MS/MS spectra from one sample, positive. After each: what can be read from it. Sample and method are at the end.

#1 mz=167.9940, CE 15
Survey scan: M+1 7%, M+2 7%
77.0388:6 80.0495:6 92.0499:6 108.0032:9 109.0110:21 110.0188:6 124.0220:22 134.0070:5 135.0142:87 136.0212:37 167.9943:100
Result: Neutral formula C7H5NS2 ([M+H]+); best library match 2-Mercaptobenzothiazole, SMILES S=c1[nH]c2ccccc2s1. Class: Organoheterocyclic compounds > Benzothiazoles. RT 6.5 min.
Peaks:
  77.0388 C6H5+ phenyl
  92.0499 C6H6N+
  108.0032 C6H4S+•
  109.0110 C6H5S+
  124.0220 C6H6NS+
  134.0070 C7H4NS+
  135.0142 C7H5NS+•
  136.0212 C7H6NS+
  167.9943 precursor

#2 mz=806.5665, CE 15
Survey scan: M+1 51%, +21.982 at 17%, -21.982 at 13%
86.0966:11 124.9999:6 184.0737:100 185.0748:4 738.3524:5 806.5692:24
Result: Fragments are those of a phosphatidylcholine. Mass fits PC 38:6, C46H80NO8P, as [M+H]+. Only the total of carbons and double bonds is known. RT 6.5 min.
Peaks:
  86.0966 C5H12N+
  124.9999 C2H6O4P+
  184.0737 C5H15NO4P+
  806.5692 precursor

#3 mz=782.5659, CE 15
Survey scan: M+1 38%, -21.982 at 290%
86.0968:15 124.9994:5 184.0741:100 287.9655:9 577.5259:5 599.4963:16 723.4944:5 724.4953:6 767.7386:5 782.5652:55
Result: Ion formula C42H82NNaO8P+; adduct and structure open. Likely class: Glycerophospholipids. This ion alone may not settle the call. RT 6.5 min.
Peaks:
  86.0968 C5H12N+
  723.4944 C39H73NaO8P+
  724.4953 C38H72NNaO8P+
  782.5652 precursor

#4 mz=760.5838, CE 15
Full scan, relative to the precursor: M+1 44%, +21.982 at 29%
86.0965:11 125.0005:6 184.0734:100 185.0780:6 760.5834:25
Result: phosphatidylcholine; PC 34:1; C42H82NO8P; [M+H]+. RT 6.6 min.
Peaks:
  86.0965 C5H12N+
  125.0005 C2H6O4P+
  184.0734 C5H15NO4P+
  760.5834 precursor

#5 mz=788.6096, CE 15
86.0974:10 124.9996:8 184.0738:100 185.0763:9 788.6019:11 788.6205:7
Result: [M+H]+ of PC 36:1, C44H86NO8P. RT 6.6 min.
Peaks:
  86.0974 C5H12N+
  124.9996 C2H6O4P+
  184.0738 C5H15NO4P+
  788.6205 precursor

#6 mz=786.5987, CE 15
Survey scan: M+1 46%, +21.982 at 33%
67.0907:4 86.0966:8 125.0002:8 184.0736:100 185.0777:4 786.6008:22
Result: PC 36:2, C44H84NO8P, [M+H]+; phosphatidylcholine by its class-specific fragments. RT 6.7 min.
Peaks:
  86.0966 C5H12N+
  125.0002 C2H6O4P+
  184.0736 C5H15NO4P+
  786.6008 precursor

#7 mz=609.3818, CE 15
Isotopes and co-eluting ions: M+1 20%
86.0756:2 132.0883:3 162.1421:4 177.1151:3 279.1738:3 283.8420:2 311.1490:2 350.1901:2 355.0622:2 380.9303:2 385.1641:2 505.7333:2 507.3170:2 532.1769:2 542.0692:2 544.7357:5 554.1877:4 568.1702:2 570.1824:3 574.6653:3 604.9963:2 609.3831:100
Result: No confident match or formula. RT 6.9 min.

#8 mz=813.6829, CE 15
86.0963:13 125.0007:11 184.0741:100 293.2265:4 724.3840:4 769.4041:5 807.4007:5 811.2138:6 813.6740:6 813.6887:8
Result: [M+H]+ of SM 42:2;O2, C47H93N2O6P. RT 7.0 min.
Peaks:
  86.0963 C5H12N+
  125.0007 C2H6O4P+
  184.0741 C5H15NO4P+
  813.6887 precursor

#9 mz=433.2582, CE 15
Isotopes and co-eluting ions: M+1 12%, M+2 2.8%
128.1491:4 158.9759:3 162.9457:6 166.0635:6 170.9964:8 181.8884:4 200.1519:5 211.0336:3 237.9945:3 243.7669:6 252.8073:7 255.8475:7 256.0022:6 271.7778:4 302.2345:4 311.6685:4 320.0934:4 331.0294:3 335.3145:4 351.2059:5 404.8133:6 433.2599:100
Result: Unassigned. RT 7.2 min.

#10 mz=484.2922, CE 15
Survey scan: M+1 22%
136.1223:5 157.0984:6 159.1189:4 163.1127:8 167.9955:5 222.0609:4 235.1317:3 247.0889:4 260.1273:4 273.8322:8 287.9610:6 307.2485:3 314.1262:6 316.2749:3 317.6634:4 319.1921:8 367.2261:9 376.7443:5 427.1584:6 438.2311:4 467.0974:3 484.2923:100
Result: Unassigned. RT 7.4 min.

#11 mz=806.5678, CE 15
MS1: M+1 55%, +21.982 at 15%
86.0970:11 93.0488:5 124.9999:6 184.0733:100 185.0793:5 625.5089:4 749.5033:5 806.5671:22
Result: Level 3: PC 38:6 | C46H80NO8P | [M+H]+. RT 7.5 min.
Peaks:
  86.0970 C5H12N+
  124.9999 C2H6O4P+
  184.0733 C5H15NO4P+
  806.5671 precursor

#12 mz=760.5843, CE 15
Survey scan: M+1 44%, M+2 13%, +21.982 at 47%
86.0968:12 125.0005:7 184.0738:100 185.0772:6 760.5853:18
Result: [M+H]+ of PC 34:1, C42H82NO8P (rule-based lipid annotation). Sum composition; the individual chains are not resolved. RT 7.7 min.
Peaks:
  86.0968 C5H12N+
  125.0005 C2H6O4P+
  184.0738 C5H15NO4P+
  760.5853 precursor

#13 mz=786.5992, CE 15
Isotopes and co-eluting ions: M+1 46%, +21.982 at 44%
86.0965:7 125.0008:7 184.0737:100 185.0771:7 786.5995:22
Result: Lipid: PC 36:2 (C44H84NO8P, [M+H]+). RT 7.8 min.
Peaks:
  86.0965 C5H12N+
  125.0008 C2H6O4P+
  184.0737 C5H15NO4P+
  786.5995 precursor

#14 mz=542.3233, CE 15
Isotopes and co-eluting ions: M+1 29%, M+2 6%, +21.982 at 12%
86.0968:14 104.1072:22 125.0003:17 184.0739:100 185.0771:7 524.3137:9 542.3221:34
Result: [M+H]+ of LPC 20:5, C28H48NO7P (rule-based lipid annotation). The chain is known only by its carbons and double bonds. RT 8.3 min.
Peaks:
  86.0968 C5H12N+
  104.1072 C5H14NO+
  125.0003 C2H6O4P+
  184.0739 C5H15NO4P+
  524.3137 C28H47NO6P+
  542.3221 precursor

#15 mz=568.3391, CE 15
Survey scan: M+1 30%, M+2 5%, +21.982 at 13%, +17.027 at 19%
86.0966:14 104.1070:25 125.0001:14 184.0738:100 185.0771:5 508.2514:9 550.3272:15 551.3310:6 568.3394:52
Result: [M+H]+ of LPC 22:6, C30H50NO7P (rule-based lipid annotation). RT 8.6 min.
Peaks:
  86.0966 C5H12N+
  104.1070 C5H14NO+
  125.0001 C2H6O4P+
  184.0738 C5H15NO4P+
  550.3272 C30H49NO6P+
  568.3394 precursor

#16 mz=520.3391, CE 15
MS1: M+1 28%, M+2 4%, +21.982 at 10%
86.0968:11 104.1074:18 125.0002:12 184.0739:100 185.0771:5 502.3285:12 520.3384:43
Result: Fragments are those of a lysophosphatidylcholine. Mass fits LPC 18:2, C26H50NO7P, as [M+H]+. Double-bond position and branching are not determined. RT 8.7 min.
Peaks:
  86.0968 C5H12N+
  104.1074 C5H14NO+
  125.0002 C2H6O4P+
  184.0739 C5H15NO4P+
  502.3285 C26H49NO6P+
  520.3384 precursor

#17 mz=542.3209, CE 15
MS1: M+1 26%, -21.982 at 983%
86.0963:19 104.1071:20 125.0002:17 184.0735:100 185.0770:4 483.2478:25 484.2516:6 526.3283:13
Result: Ion formula C26H50NNaO7P+; adduct and structure open. Likely class: Glycerophospholipids. This ion alone may not settle the call. RT 8.7 min.
Peaks:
  86.0963 C5H12N+
  104.1071 C5H14NO+
  483.2478 C23H41NaO7P+

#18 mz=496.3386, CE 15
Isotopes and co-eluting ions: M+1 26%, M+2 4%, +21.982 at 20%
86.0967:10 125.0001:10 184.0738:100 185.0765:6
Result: Ion formula C24H51NO7P+; adduct and structure open. Likely class: Glycerophospholipids. RT 8.8 min.
Peaks:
  86.0967 C5H12N+
  125.0001 C2H6O4P+
  184.0738 C5H15NO4P+

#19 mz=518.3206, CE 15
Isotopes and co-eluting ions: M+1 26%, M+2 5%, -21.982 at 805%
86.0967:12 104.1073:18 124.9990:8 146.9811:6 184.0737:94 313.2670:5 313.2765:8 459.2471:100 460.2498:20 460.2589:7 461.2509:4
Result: Ion formula C24H50NNaO7P+; adduct and structure open. Likely class: Glycerophospholipids. RT 9.0 min.
Peaks:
  86.0967 C5H12N+
  104.1073 C5H14NO+
  146.9811 C2H5NaO4P+
  459.2471 C21H41NaO7P+

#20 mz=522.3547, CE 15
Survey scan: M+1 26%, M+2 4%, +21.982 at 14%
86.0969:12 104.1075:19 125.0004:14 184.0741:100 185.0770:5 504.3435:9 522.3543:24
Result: Fragments are those of a lysophosphatidylcholine. Mass fits LPC 18:1, C26H52NO7P, as [M+H]+. The chain is known only by its carbons and double bonds. RT 9.1 min.
Peaks:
  86.0969 C5H12N+
  104.1075 C5H14NO+
  125.0004 C2H6O4P+
  184.0741 C5H15NO4P+
  504.3435 C26H51NO6P+
  522.3543 precursor

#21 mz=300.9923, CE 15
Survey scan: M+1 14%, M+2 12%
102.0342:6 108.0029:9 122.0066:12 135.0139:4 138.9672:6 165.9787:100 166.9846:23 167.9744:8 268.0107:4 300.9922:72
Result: Ion C14H9N2S3+, likely [M+H]+ of C14H8N2S3; structure open. RT 9.2 min.
Candidates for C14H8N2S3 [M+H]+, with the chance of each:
  0.35 2-(1,3-benzothiazol-2-ylsulfanyl)-1,3-benzothiazole, c1ccc2sc(Sc3nc4ccccc4s3)nc2c1
  0.06 1-isothiocyanato-4-(4-isothiocyanatophenyl)sulfanylbenzene, S=C=Nc1ccc(Sc2ccc(N=C=S)cc2)cc1
  0.59 none of these
Peaks:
  102.0342 C7H4N+
  122.0066 C6H4NS+
  165.9787 C7H4NS2+
  300.9922 precursor

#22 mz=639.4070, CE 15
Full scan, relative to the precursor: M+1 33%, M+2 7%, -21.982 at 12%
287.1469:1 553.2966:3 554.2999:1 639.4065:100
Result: [M+Na]+ of C33H60O10: Nonoxynol-9, CCCCCCCCCc1ccc(OCCOCCOCCOCCOCCOCCOCCOCCOCCO)cc1, or an isomer much like it. Likely class: Phenol ethers. This ion alone may not settle the call. RT 9.3 min.
Peaks:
  287.1469 C12H24NaO6+
  553.2966 C27H46NaO10+
  639.4065 precursor

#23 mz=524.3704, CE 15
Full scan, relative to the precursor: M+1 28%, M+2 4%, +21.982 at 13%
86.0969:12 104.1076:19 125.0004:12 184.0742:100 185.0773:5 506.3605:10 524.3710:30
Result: LPC 18:0, C26H54NO7P, [M+H]+; lysophosphatidylcholine by its class-specific fragments. Branching and the place of the chain on the backbone are not determined. RT 9.6 min.
Peaks:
  86.0969 C5H12N+
  104.1076 C5H14NO+
  125.0004 C2H6O4P+
  184.0742 C5H15NO4P+
  506.3605 C26H53NO6P+
  524.3710 precursor

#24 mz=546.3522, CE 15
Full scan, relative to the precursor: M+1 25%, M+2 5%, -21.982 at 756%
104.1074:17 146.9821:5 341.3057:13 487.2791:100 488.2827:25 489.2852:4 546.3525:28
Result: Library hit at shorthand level: LPC 18:0 | C26H54NO7P | [M+Na]+. Branching and the place of the chain on the backbone are not determined. Class: lysophosphatidylcholine. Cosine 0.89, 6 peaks. RT 9.6 min.
Peaks:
  104.1074 C5H14NO+
  146.9821 C2H5NaO4P+
  341.3057 C21H41O3+
  487.2791 C23H45NaO7P+
  546.3525 precursor

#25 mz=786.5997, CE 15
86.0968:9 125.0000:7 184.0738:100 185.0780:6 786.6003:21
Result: Ion formula C44H85NO8P+; adduct and structure open. Likely class: Glycerophospholipids. RT 9.6 min.
Peaks:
  86.0968 C5H12N+
  125.0000 C2H6O4P+
  184.0738 C5H15NO4P+
  786.6003 precursor

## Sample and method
Acquired on: Waters SYNAPT G2-S
